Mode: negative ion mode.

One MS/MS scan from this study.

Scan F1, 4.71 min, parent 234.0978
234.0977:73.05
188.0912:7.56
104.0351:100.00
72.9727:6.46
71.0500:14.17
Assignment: The ion is C9H16NO6-. (p = 0.99).
Peak formulas, by exact mass: 234.0977 precursor | 104.0351 C3H6NO3- (C6H10O3 lost) | 71.0500 C4H7O- (C5H9NO5 lost)
